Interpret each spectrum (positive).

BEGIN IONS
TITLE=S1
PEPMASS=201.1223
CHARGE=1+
86.096 77 C5H12N+ loss of C4H5NO3
87.051 5
87.099 6
132.103 9 C6H14NO2+ loss of C3H3NO
141.103 7 C7H13N2O+ loss of C2H4O2
146.958 5
153.100 17
155.113 5
156.100 10
157.126 7
171.113 5 C8H15N2O2+ loss of CH2O
173.128 42 C8H17N2O2+ loss of CO
183.111 10 C9H15N2O2+ loss of H2O
201.122 100 C9H17N2O3+ precursor
END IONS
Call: Likely formula C9H16N2O3 ([M+H]+, ion C9H17N2O3+). (p = 0.90). RT = 38 s.
Chance of each structure for C9H16N2O3 [M+H]+: CC(C)CC1N=C(O)C(CO)N=C1O: 30% | Cyclo-(Ile-Ser), CCC(C)C1NC(=O)C(CO)NC1=O: 26% | none of these: 44%

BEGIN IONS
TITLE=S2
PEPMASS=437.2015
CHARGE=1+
136.074 27
137.076 3
203.101 100 C8H15N2O4+
204.105 8
207.112 13 C11H15N2O2+
208.114 3
235.105 5
END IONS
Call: Likely formula C20H28N4O7 ([M+H]+, ion C20H29N4O7+). Class: Polypeptides. (p = 0.95). RT = 39 s.
Chance of each structure for C20H28N4O7 [M+H]+: CC(N)C(=O)NC(Cc1ccc(O)cc1)C(=O)N1CCCC1C(=O)NC(CO)C(=O)O (in silico): 21% | none of these: 79%

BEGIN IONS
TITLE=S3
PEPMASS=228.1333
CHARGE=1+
84.078 2
85.038 7 C3H5N2O+ loss of C7H13NO2
86.096 17 C5H12N+ loss of C5H6N2O3
96.080 2
113.034 2
113.106 21 C6H13N2+ loss of C4H5NO3
129.101 4
141.101 37 C7H13N2O+ loss of C3H5NO2
169.097 17 C8H13N2O2+ loss of C2H5NO
211.106 100 C10H15N2O3+ loss of NH3
212.110 6
228.135 3 C10H18N3O3+ precursor
END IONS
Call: Likely formula C10H17N3O3 ([M+H]+, ion C10H18N3O3+). Class: Carboxylic acids and derivatives. (p = 0.89). RT = 43 s.
Chance of each structure for C10H17N3O3 [M+H]+: Cordycedipeptide A, CCC(C)C1NC(=O)C(CC(N)=O)NC1=O: 39% | CC(C)CC1NC(=O)C(CC(N)=O)NC1=O: 20% | none of these: 41%

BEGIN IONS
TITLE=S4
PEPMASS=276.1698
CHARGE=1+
91.052 23
110.068 7
116.070 14 C5H10NO2+ loss of C10H12N2
118.062 7 C3H8N3O2+ loss of C12H14
120.080 39 C8H10N+ loss of C7H12N2O2
130.065 12 C9H8N+ loss of C6H14N2O2
136.075 35 C8H10NO+ loss of C7H12N2O
147.094 7
175.088 19 C10H11N2O+ loss of C5H11NO
186.131 10
234.124 6 C12H16N3O2+ loss of C3H6
243.125 7
259.143 74 C15H19N2O2+ loss of NH3
276.170 100 C15H22N3O2+ precursor
END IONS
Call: The ion is C15H22N3O2+. Class: Carboxylic acids and derivatives. (p = 1.00). RT = 43 s.
Chance of each structure for C15H21N3O2 [M+H]+: 3-(4-aminobutyl)-6-benzylpiperazine-2,5-dione, NCCCCC1NC(=O)C(Cc2ccccc2)NC1=O: 41% | none of these: 59%

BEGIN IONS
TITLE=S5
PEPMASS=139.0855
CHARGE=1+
80.051 1
94.063 1
95.060 1
96.068 1
108.068 3
109.075 13 C6H9N2+ loss of CH2O
110.079 1
111.053 1
121.075 34 C7H9N2+ loss of H2O
122.078 3
139.086 100 C7H11N2O+ precursor
END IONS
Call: Likely formula C7H10N2O ([M+H]+, ion C7H11N2O+). (p = 0.93). RT = 45 s.
Chance of each structure for C7H10N2O [M+H]+: 2-(3-methylpyrazin-2-yl)ethanol, Cc1nccnc1CCO: 24% | 2-(6-methylpyrazin-2-yl)ethanol, Cc1cncc(CCO)n1: 21% | 2-(5-methylpyrazin-2-yl)ethanol, Cc1cnc(CCO)cn1: 5% | 3-(2-methyl-1H-imidazol-5-yl)prop-2-en-1-ol, Cc1ncc(C=CCO)[nH]1: 3% | none of these: 47%

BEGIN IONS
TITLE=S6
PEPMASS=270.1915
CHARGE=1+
86.095 3 C5H12N+ loss of C7H12N4O2
98.059 12 C5H8NO+ loss of C7H16N4O
113.107 2 C6H13N2+ loss of C6H11N3O2
127.083 3
138.127 7 C9H16N+ loss of C3H8N4O2
141.102 4 C7H13N2O+ loss of C5H11N3O
166.122 2
183.148 20 C10H19N2O+ loss of C2H5N3O
184.151 3
210.160 2
211.142 58 C11H19N2O2+ loss of CH5N3
212.149 3
253.163 4 C12H21N4O2+ loss of NH3
270.191 100 C12H24N5O2+ precursor
END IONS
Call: Likely formula C12H23N5O2 ([M+H]+, ion C12H24N5O2+). Class: Carboxylic acids and derivatives. (p = 0.95). RT = 47 s.
Chance of each structure for C12H23N5O2 [M+H]+: cyclo(L-Leu-Arg), CC(C)CC1NC(=O)C(CCCNC(=N)N)NC1=O: 44% | CCC(C)C1NC(=O)C(CCCNC(=N)N)NC1=O (in silico): 7% | none of these: 49%

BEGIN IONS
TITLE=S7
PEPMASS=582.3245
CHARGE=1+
84.081 11 C5H10N+
129.066 4 C5H9N2O2+
129.101 49 C6H13N2O+
130.105 6
139.086 2
167.080 2 C8H11N2O2+
195.082 2
215.138 19 C10H19N2O3+
240.133 8 C11H18N3O3+
343.235 3
351.166 2 C16H23N4O5+
368.195 9 C16H26N5O5+
465.254 3
582.324 100 C26H44N7O8+ precursor
END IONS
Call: Likely formula C26H43N7O8 ([M+H]+, ion C26H44N7O8+). Class: Polypeptides. (p = 0.98). RT = 48 s

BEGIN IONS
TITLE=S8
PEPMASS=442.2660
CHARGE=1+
86.096 11 C5H12N+
133.059 2
185.166 8 C10H21N2O+
213.087 6 C9H13N2O4+
213.161 3
230.113 100 C9H16N3O4+
231.118 10
END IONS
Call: Likely formula C20H35N5O6 ([M+H]+, ion C20H36N5O6+). (p = 0.99). RT = 49 s.
Chance of each structure for C20H35N5O6 [M+H]+: CCC(C)C(N)C(=O)NC(C(=O)N1CCCC1C(=O)NC(CC(N)=O)C(=O)O)C(C)C (in silico): 10% | CC(C)CC(N)C(=O)NC(C(=O)N1CCCC1C(=O)NC(CC(N)=O)C(=O)O)C(C)C (in silico): 7% | none of these: 83%

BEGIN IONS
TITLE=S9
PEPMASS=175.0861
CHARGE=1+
84.078 9
97.065 10 C6H9O+ loss of C4H2N2
118.042 12
118.065 49 C8H8N+ loss of C2H3NO
130.064 100 C9H8N+ loss of CH3NO
141.062 9
156.067 8
157.075 65 C10H9N2+ loss of H2O
158.071 22
161.055 9
169.991 8
170.057 9
173.062 8
175.083 34
END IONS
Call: Likely formula C10H10N2O ([M+H]+, ion C10H11N2O+). (p = 0.94). RT = 50 s.
Chance of each structure for C10H10N2O [M+H]+: 2-amino-1-(1H-indol-3-yl)ethanone, NCC(=O)c1c[nH]c2ccccc12: 34% | none of these: 66%

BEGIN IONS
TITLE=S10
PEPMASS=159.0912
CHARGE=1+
105.072 2
115.055 4 C9H7+ loss of CH4N2
116.050 4 C8H6N+ loss of C2H5N
117.056 12
117.966 2
120.076 2
130.064 17 C9H8N+ loss of CH3N
131.067 2
132.043 5
132.081 59 C9H10N+ loss of HCN
133.082 4
142.061 7
143.075 3
159.091 100 C10H11N2+ precursor
END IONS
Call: Likely formula C10H10N2 ([M+H]+, ion C10H11N2+). (p = 0.91). RT = 53 s.
Chance of each structure for C10H10N2 [M+H]+: 1,2,3,4-tetrahydropyrrolo[2,3-b]indole, c1ccc2c3c([nH]c2c1)NCC3: 39% | 3-(aziridin-2-yl)-1H-indole, c1ccc2c(C3CN3)c[nH]c2c1: 10% | 2-(1H-indol-3-yl)ethanimine, N=CCc1c[nH]c2ccccc12: 6% | none of these: 45%

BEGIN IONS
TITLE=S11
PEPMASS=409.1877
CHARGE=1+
117.058 3
118.064 9 C8H8N+
132.080 3
142.064 2
143.073 3
144.080 6 C10H10N+
146.059 20 C9H8NO+
147.063 2
159.091 4
170.060 2
188.071 100 C11H10NO2+
189.073 12
205.097 61 C11H13N2O2+
206.101 7
END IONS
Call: The ion is C22H25N4O4+. (p = 0.99). RT = 55 s

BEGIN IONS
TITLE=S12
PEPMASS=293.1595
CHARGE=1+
83.059 18 C4H7N2+
86.095 42 C5H12N+
122.069 7
137.103 12
139.121 15 C8H15N2+ loss of C6H6N2O3
165.052 7
182.079 10
219.159 85 C12H19N4+ loss of C2H2O3
220.165 7
221.176 26 C12H21N4+ loss of C2O3
247.153 61 C13H19N4O+ loss of CH2O2
265.166 25 C13H21N4O2+ loss of CO
275.152 7 C14H19N4O2+ loss of H2O
293.160 100 C14H21N4O3+ precursor
END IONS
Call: The ion is C14H21N4O3+. (p = 0.99). RT = 58 s.
Chance of each structure for C14H20N4O3 [M+H]+: CC(C)CC1NC=CN(C(Cc2cnc[nH]2)C(=O)O)C1=O (in silico): 10% | none of these: 90%

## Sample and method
Organism listed for the study: Escherichia coli
Acquired on: maXis 4G
Sample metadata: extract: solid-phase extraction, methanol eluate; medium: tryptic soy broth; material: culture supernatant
Project: AMG Bloom Attack
